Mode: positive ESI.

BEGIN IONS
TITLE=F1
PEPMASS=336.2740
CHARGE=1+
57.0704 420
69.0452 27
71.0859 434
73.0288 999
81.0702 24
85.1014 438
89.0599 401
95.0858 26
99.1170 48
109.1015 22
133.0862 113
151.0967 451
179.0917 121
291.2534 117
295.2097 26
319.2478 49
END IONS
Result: Likely formula C17H34O5 ([M+NH4]+, ion C17H38NO5+). RT = 5.4 min.
Chance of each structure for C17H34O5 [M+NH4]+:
  0.19 CCCCCCCCCCOCCOCCOCCOC=O (in silico)
  0.81 other
Assigned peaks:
  m/z 57.0704 C4H9+
  m/z 71.0859 C5H11+
  m/z 73.0288 C3H5O2+
  m/z 85.1014 C6H13+
  m/z 99.1170 C7H15+
  m/z 151.0967 C6H15O4+
  m/z 179.0917 C7H15O5+
  m/z 291.2534 C16H35O4+
  m/z 319.2478 C17H35O5+

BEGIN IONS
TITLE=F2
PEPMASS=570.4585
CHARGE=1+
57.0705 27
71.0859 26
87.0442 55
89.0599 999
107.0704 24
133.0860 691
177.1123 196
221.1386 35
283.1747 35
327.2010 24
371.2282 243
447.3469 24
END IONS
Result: Likely formula C29H60O9 ([M+NH4]+, ion C29H64NO9+). Likely class: Organooxygen compounds. RT = 5.6 min.
Chance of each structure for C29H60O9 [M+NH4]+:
  0.26 CCCCCCCCCCCC(C)OCCOCCOCCOCCOCCOCCOCCOCCO
  0.14 CCCCCCCCCCCCCOCCOCCOCCOCCOCCOCCOCCOCCO
  0.04 CCCCCCCCCCC(CC)OCCOCCOCCOCCOCCOCCOCCOCCO (in silico)
  0.03 CCCCCCC(CCCCCC)OCCOCCOCCOCCOCCOCCOCCOCCO (in silico)
  0.53 other
Assigned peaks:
  m/z 87.0442 C4H7O2+
  m/z 89.0599 C4H9O2+
  m/z 133.0860 C6H13O3+
  m/z 177.1123 C8H17O4+
  m/z 371.2282 C16H35O9+

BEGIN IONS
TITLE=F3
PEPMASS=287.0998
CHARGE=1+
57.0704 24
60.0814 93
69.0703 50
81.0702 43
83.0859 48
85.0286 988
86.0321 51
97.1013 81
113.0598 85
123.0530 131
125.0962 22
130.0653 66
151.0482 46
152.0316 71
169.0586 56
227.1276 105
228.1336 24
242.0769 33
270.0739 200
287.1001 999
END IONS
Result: Phenylacetylglutamine, NC(=O)CCC(NC(=O)Cc1ccccc1)C(=O)O; C13H16N2O4, [M+Na]+. No standard was run. Likely class: Carboxylic acids and derivatives. RT = 5.6 min.
Chance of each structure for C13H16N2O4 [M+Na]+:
  0.92 Phenylacetylglutamine, NC(=O)CCC(NC(=O)Cc1ccccc1)C(=O)O
  0.08 other
Assigned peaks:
  m/z 60.0814 C3H10N+
  m/z 69.0703 C5H9+
  m/z 81.0702 C6H9+
  m/z 83.0859 C6H11+
  m/z 85.0286 C4H5O2+
  m/z 97.1013 C7H13+
  m/z 113.0598 C6H9O2+
  m/z 123.0530 C4H8N2NaO+
  m/z 130.0653 C9H8N+
  m/z 151.0482 C5H8N2NaO2+
  m/z 152.0316 C5H7NNaO3+
  m/z 169.0586 C5H10N2NaO3+
  m/z 270.0739 C13H13NNaO4+
  m/z 287.1001 C13H16N2NaO4+ precursor

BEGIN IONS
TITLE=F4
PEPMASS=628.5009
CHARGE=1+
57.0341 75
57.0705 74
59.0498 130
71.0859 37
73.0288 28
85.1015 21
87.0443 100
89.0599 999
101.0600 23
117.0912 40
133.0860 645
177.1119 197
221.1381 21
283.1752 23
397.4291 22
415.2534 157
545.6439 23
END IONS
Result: Likely formula C32H66O10 ([M+NH4]+, ion C32H70NO10+). RT = 5.7 min.
Chance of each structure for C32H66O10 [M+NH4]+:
  0.50 CCCCCCCCCCCCCCOCCOCCOCCOCCOCCOCCOCCOCCOCCO
  0.50 other
Assigned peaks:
  m/z 57.0341 C3H5O+
  m/z 57.0705 C4H9+
  m/z 59.0498 C3H7O+
  m/z 87.0443 C4H7O2+
  m/z 89.0599 C4H9O2+
  m/z 117.0912 C6H13O2+
  m/z 133.0860 C6H13O3+
  m/z 177.1119 C8H17O4+
  m/z 415.2534 C18H39O10+

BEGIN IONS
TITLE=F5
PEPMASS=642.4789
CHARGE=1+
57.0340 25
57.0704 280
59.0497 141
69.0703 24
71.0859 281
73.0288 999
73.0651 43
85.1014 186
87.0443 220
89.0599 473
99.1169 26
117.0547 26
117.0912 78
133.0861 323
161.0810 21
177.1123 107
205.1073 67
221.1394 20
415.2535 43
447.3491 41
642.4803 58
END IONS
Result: Likely formula C32H64O11 ([M+NH4]+, ion C32H68NO11+). RT = 5.6 min.
Chance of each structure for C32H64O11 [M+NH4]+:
  0.15 CCCCCCCCCCCCCOCCOCCOCCOCCOCCOCCOCCOCCOCCOC=O (in silico)
  0.05 CCCCCCCCCCCCCOCCOCCOCCOCCOCCOCCOCCOCCOCCC(=O)O
  0.80 other
Assigned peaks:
  m/z 57.0704 C4H9+
  m/z 59.0497 C3H7O+
  m/z 71.0859 C5H11+
  m/z 73.0288 C3H5O2+
  m/z 73.0651 C4H9O+
  m/z 85.1014 C6H13+
  m/z 87.0443 C4H7O2+
  m/z 89.0599 C4H9O2+
  m/z 117.0912 C6H13O2+
  m/z 133.0861 C6H13O3+
  m/z 177.1123 C8H17O4+
  m/z 205.1073 C9H17O5+
  m/z 415.2535 C18H39O10+
  m/z 642.4803 C32H68NO11+ precursor

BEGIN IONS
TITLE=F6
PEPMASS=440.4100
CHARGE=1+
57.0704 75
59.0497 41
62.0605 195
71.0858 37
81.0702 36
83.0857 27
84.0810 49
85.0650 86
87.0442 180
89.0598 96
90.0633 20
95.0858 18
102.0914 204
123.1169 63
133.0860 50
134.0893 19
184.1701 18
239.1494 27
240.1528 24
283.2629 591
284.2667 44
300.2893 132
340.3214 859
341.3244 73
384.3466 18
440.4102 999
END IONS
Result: Likely formula C27H53NO3 ([M+H]+, ion C27H54NO3+). Likely class: Fatty Acyls. RT = 5.5 min.
Chance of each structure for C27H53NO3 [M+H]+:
  0.20 CCCCCCCCCCCCCCCC(=O)OCCN1C(C)(C)CC(O)CC1(C)C (in silico)
  0.80 other
Assigned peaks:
  m/z 57.0704 C4H9+
  m/z 59.0497 C3H7O+
  m/z 62.0605 C2H8NO+
  m/z 71.0858 C5H11+
  m/z 81.0702 C6H9+
  m/z 84.0810 C5H10N+
  m/z 85.0650 C5H9O+
  m/z 87.0442 C4H7O2+
  m/z 102.0914 C5H12NO+
  m/z 123.1169 C9H15+
  m/z 283.2629 C18H35O2+
  m/z 300.2893 C18H38NO2+
  m/z 340.3214 C21H42NO2+
  m/z 440.4102 C27H54NO3+ precursor

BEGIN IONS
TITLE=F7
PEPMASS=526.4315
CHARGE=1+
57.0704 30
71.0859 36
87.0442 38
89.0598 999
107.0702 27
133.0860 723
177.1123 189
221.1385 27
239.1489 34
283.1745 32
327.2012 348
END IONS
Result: Likely formula C27H56O8 ([M+NH4]+, ion C27H60NO8+). Likely class: Organooxygen compounds. RT = 5.6 min.
Chance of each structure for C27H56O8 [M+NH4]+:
  0.19 CCCCCCCCCCCCCOCCOCCOCCOCCOCCOCCOCCO
  0.10 CCCCCCCCCCCC(C)OCCOCCOCCOCCOCCOCCOCCO (in silico)
  0.71 other
Assigned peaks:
  m/z 327.2012 C14H31O8+

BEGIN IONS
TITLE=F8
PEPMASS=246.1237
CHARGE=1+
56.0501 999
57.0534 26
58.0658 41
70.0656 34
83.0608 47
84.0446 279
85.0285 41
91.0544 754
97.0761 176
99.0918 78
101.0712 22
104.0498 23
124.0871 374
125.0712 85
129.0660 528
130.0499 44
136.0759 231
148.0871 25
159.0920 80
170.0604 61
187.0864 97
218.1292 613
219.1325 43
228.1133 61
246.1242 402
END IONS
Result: The ion is C13H16N3O2+. RT = 5.6 min.
Chance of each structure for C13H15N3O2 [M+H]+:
  0.26 Cc1c(N(C)C=O)c(=O)n(-c2ccccc2)n1C
  0.74 other
Assigned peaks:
  m/z 56.0501 C3H6N+
  m/z 58.0658 C3H8N+
  m/z 83.0608 C4H7N2+
  m/z 84.0446 C4H6NO+
  m/z 85.0285 C4H5O2+
  m/z 91.0544 C7H7+
  m/z 97.0761 C5H9N2+
  m/z 99.0918 C5H11N2+
  m/z 124.0871 C6H10N3+
  m/z 125.0712 C6H9N2O+
  m/z 129.0660 C5H9N2O2+
  m/z 136.0759 C8H10NO+
  m/z 159.0920 C10H11N2+
  m/z 170.0604 C11H8NO+
  m/z 187.0864 C11H11N2O+
  m/z 218.1292 C12H16N3O+
  m/z 228.1133 C13H14N3O+
  m/z 246.1242 C13H16N3O2+ precursor

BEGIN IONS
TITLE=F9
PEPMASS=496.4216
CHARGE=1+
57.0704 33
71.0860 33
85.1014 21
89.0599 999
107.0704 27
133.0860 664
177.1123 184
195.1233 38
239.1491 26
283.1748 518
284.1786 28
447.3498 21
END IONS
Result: Likely formula C26H54O7 ([M+NH4]+, ion C26H58NO7+). RT = 5.7 min.
Chance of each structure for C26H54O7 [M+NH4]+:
  0.30 3,6,9,12,15,18-Hexaoxadotriacontan-1-ol, CCCCCCCCCCCCCCOCCOCCOCCOCCOCCOCCO
  0.07 CCCCCCCCCCCCC(C)OCCOCCOCCOCCOCCOCCO (in silico)
  0.63 other
Assigned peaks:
  m/z 283.1748 C12H27O7+

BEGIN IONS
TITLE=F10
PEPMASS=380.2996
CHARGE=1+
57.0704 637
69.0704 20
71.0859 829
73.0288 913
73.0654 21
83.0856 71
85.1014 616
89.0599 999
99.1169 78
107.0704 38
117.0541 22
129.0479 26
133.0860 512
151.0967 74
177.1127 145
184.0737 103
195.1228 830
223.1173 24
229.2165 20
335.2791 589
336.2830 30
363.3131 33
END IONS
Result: Likely formula C19H38O6 ([M+NH4]+, ion C19H42NO6+). Likely class: Carboxylic acids and derivatives. RT = 5.4 min.
Chance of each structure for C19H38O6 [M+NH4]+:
  0.18 CCCCCCCCCCOCCOCCOCCOCCOC=O (in silico)
  0.82 other
Assigned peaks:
  m/z 57.0704 C4H9+
  m/z 71.0859 C5H11+
  m/z 73.0288 C3H5O2+
  m/z 83.0856 C6H11+
  m/z 85.1014 C6H13+
  m/z 89.0599 C4H9O2+
  m/z 99.1169 C7H15+
  m/z 133.0860 C6H13O3+
  m/z 151.0967 C6H15O4+
  m/z 177.1127 C8H17O4+
  m/z 195.1228 C8H19O5+
  m/z 335.2791 C18H39O5+

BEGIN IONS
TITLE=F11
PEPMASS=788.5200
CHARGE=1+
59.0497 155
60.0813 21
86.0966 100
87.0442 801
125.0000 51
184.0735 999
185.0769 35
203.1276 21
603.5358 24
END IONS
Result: Level 4: C45H75NO8P+. RT = 5.5 min.
Assigned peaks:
  m/z 59.0497 C3H7O+
  m/z 86.0966 C5H12N+
  m/z 87.0442 C4H7O2+
  m/z 125.0000 C2H6O4P+
  m/z 184.0735 C5H15NO4P+

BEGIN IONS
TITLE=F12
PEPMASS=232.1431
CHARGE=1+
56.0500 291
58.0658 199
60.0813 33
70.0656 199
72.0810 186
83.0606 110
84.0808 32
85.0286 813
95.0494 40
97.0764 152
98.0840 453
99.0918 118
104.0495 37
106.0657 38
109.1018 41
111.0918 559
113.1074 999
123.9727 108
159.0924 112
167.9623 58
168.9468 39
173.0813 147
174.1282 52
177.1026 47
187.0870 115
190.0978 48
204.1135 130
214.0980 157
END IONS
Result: Aminopyrine, Cc1c(N(C)C)c(=O)n(-c2ccccc2)n1C; C13H17N3O, [M+H]+. No standard was run. RT = 5.8 min.
Chance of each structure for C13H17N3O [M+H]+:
  0.99 Aminopyrine, Cc1c(N(C)C)c(=O)n(-c2ccccc2)n1C
  0.01 other
Assigned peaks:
  m/z 56.0500 C3H6N+
  m/z 58.0658 C3H8N+
  m/z 70.0656 C4H8N+
  m/z 72.0810 C4H10N+
  m/z 83.0606 C4H7N2+
  m/z 95.0494 C6H7O+
  m/z 97.0764 C5H9N2+
  m/z 99.0918 C5H11N2+
  m/z 109.1018 C8H13+
  m/z 111.0918 C6H11N2+
  m/z 113.1074 C6H13N2+
  m/z 159.0924 C10H11N2+
  m/z 174.1282 C12H16N+
  m/z 177.1026 C10H13N2O+
  m/z 187.0870 C11H11N2O+
  m/z 190.0978 C10H12N3O+
  m/z 204.1135 C11H14N3O+

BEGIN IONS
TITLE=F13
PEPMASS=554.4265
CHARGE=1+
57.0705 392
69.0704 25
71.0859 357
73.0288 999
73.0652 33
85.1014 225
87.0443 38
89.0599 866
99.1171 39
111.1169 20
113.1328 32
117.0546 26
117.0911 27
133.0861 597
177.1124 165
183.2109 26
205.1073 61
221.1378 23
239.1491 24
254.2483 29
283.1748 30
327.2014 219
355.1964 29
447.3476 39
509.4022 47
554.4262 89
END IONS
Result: Likely formula C28H56O9 ([M+NH4]+, ion C28H60NO9+). RT = 5.7 min.
Chance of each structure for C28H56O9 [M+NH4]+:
  0.15 CCCCCCCCCCCCCC(=O)OCCOCCOCCOCCOCCOCCOCCO
  0.85 other
Assigned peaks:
  m/z 57.0705 C4H9+
  m/z 71.0859 C5H11+
  m/z 73.0288 C3H5O2+
  m/z 85.1014 C6H13+
  m/z 89.0599 C4H9O2+
  m/z 133.0861 C6H13O3+
  m/z 177.1124 C8H17O4+
  m/z 205.1073 C9H17O5+
  m/z 327.2014 C14H31O8+
  m/z 554.4262 C28H60NO9+ precursor

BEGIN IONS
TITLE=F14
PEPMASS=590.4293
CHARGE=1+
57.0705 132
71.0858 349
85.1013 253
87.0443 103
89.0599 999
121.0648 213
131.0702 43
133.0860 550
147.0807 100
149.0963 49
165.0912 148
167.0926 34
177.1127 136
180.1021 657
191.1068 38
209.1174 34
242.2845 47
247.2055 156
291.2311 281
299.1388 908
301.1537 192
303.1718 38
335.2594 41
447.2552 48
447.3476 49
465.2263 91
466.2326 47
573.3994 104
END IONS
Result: The ion is C31H60NO9+. Likely class: Phenol ethers. RT = 5.4 min.
Assigned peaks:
  m/z 57.0705 C4H9+
  m/z 71.0858 C5H11+
  m/z 85.1013 C6H13+
  m/z 87.0443 C4H7O2+
  m/z 121.0648 C8H9O+
  m/z 131.0702 C6H11O3+
  m/z 147.0807 C10H11O+
  m/z 149.0963 C10H13O+
  m/z 165.0912 C10H13O2+
  m/z 180.1021 C10H14NO2+
  m/z 242.2845 C16H36N+
  m/z 247.2055 C17H27O+
  m/z 291.2311 C19H31O2+
  m/z 301.1537 C14H23NO6+•
  m/z 447.3476 C28H47O4+
  m/z 573.3994 C31H57O9+

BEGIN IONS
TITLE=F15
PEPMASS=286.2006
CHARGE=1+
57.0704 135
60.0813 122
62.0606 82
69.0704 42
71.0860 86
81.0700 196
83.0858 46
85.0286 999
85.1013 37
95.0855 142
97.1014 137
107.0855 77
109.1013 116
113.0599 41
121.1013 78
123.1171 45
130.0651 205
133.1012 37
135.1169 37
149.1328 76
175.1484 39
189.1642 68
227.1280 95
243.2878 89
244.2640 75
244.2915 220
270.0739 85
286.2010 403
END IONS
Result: [M+H]+ of CAR 8:1, C15H27NO4 (rule-based lipid annotation). The chain is known only by its carbons and double bonds. RT = 5.4 min.
Assigned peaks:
  m/z 57.0704 C4H9+
  m/z 60.0813 C3H10N+
  m/z 62.0606 C2H8NO+
  m/z 69.0704 C5H9+
  m/z 71.0860 C5H11+
  m/z 81.0700 C6H9+
  m/z 83.0858 C6H11+
  m/z 85.0286 C4H5O2+
  m/z 95.0855 C7H11+
  m/z 97.1014 C7H13+
  m/z 107.0855 C8H11+
  m/z 109.1013 C8H13+
  m/z 113.0599 C6H9O2+
  m/z 121.1013 C9H13+
  m/z 123.1171 C9H15+
  m/z 130.0651 C9H8N+
  m/z 149.1328 C11H17+
  m/z 189.1642 C14H21+
  m/z 227.1280 C12H19O4+
  m/z 286.2010 C15H28NO4+ precursor

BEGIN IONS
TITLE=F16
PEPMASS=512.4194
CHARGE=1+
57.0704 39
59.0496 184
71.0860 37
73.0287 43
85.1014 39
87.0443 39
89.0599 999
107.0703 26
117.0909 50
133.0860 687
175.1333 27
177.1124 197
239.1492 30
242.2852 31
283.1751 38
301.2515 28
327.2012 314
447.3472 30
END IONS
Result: Likely formula C26H54O8 ([M+NH4]+, ion C26H58NO8+). RT = 5.4 min.
Chance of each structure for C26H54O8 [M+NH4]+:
  0.30 Dodecylheptaglycol, CCCCCCCCCCCCOCCOCCOCCOCCOCCOCCOCCO
  0.05 CCCCCCCCCCC(C)OCCOCCOCCOCCOCCOCCOCCO (in silico)
  0.65 other
Assigned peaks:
  m/z 59.0496 C3H7O+
  m/z 73.0287 C3H5O2+
  m/z 89.0599 C4H9O2+
  m/z 117.0909 C6H13O2+
  m/z 133.0860 C6H13O3+
  m/z 177.1124 C8H17O4+
  m/z 327.2012 C14H31O8+

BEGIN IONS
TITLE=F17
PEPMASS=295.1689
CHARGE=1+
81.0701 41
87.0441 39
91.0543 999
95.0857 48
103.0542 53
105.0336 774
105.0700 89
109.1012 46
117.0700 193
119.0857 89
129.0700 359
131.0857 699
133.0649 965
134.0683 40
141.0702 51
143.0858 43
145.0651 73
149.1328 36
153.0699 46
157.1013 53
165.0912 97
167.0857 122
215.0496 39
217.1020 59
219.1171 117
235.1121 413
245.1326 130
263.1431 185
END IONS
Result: Likely formula C20H22O2 ([M+H]+, ion C20H23O2+). RT = 5.3 min.
Assigned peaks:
  m/z 81.0701 C6H9+
  m/z 91.0543 C7H7+
  m/z 95.0857 C7H11+
  m/z 103.0542 C8H7+
  m/z 105.0336 C7H5O+
  m/z 105.0700 C8H9+
  m/z 109.1012 C8H13+
  m/z 117.0700 C9H9+
  m/z 119.0857 C9H11+
  m/z 129.0700 C10H9+
  m/z 131.0857 C10H11+
  m/z 133.0649 C9H9O+
  m/z 141.0702 C11H9+
  m/z 143.0858 C11H11+
  m/z 145.0651 C10H9O+
  m/z 153.0699 C12H9+
  m/z 157.1013 C12H13+
  m/z 165.0912 C10H13O2+
  m/z 167.0857 C13H11+
  m/z 217.1020 C17H13+
  m/z 219.1171 C17H15+
  m/z 235.1121 C17H15O+
  m/z 245.1326 C19H17+
  m/z 263.1431 C19H19O+

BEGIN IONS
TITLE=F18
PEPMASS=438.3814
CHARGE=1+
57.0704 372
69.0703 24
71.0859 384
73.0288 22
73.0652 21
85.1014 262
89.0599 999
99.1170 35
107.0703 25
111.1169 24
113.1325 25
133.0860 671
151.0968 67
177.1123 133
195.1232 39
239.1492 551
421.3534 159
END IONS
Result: Likely formula C23H48O6 ([M+NH4]+, ion C23H52NO6+). Likely class: Organooxygen compounds. RT = 5.5 min.
Chance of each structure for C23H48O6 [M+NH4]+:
  0.30 2-[2-[2-[2-(2-tridecoxyethoxy)ethoxy]ethoxy]ethoxy]ethanol, CCCCCCCCCCCCCOCCOCCOCCOCCOCCO
  0.70 other
Assigned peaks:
  m/z 57.0704 C4H9+
  m/z 71.0859 C5H11+
  m/z 85.1014 C6H13+
  m/z 151.0968 C6H15O4+
  m/z 239.1492 C10H23O6+
  m/z 421.3534 C23H49O6+

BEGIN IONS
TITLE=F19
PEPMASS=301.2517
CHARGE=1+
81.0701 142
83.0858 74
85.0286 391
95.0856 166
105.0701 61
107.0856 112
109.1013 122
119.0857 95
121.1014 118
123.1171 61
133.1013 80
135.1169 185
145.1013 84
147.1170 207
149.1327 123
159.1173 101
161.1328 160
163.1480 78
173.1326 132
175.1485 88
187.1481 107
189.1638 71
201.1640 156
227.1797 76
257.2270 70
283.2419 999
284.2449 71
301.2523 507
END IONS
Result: The ion is C21H33O+. RT = 5.3 min.
Assigned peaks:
  m/z 81.0701 C6H9+
  m/z 83.0858 C6H11+
  m/z 95.0856 C7H11+
  m/z 105.0701 C8H9+
  m/z 107.0856 C8H11+
  m/z 109.1013 C8H13+
  m/z 119.0857 C9H11+
  m/z 121.1014 C9H13+
  m/z 123.1171 C9H15+
  m/z 133.1013 C10H13+
  m/z 135.1169 C10H15+
  m/z 145.1013 C11H13+
  m/z 147.1170 C11H15+
  m/z 149.1327 C11H17+
  m/z 159.1173 C12H15+
  m/z 161.1328 C12H17+
  m/z 163.1480 C12H19+
  m/z 173.1326 C13H17+
  m/z 175.1485 C13H19+
  m/z 187.1481 C14H19+
  m/z 189.1638 C14H21+
  m/z 201.1640 C15H21+
  m/z 227.1797 C17H23+
  m/z 257.2270 C19H29+
  m/z 283.2419 C21H31+
  m/z 301.2523 C21H33O+ precursor

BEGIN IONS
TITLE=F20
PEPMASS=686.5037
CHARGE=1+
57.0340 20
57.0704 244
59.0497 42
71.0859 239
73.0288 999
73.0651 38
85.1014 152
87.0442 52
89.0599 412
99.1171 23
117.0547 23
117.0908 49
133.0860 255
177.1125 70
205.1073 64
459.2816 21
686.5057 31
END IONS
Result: Likely formula C34H68O12 ([M+NH4]+, ion C34H72NO12+). RT = 5.6 min.
Chance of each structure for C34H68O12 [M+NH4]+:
  0.17 CCCCCCCCCCCCCOCCOCCOCCOCCOCCOCCOCCOCCOCCOCCC(=O)O
  0.12 CCCCCCCCCCCCCOCCOCCOCCOCCOCCOCCOCCOCCOCCOCCOC=O (in silico)
  0.71 other
Assigned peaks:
  m/z 57.0704 C4H9+
  m/z 59.0497 C3H7O+
  m/z 71.0859 C5H11+
  m/z 73.0288 C3H5O2+
  m/z 85.1014 C6H13+
  m/z 87.0442 C4H7O2+
  m/z 89.0599 C4H9O2+
  m/z 117.0908 C6H13O2+
  m/z 133.0860 C6H13O3+
  m/z 177.1125 C8H17O4+
  m/z 205.1073 C9H17O5+
  m/z 686.5057 C34H72NO12+ precursor

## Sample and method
Organism: Homo sapiens
Mass spectrometer: Q Exactive
Study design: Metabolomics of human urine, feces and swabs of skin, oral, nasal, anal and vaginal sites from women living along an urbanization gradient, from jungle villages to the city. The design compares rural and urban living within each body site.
Sample metadata: method: C18 positive ESI, Q Exactive; extract: methanol; material: urine; clinical group: healthy
Study: Amerindians UrbanizationGradient
Tags: feces, urine, skin, urban
Repository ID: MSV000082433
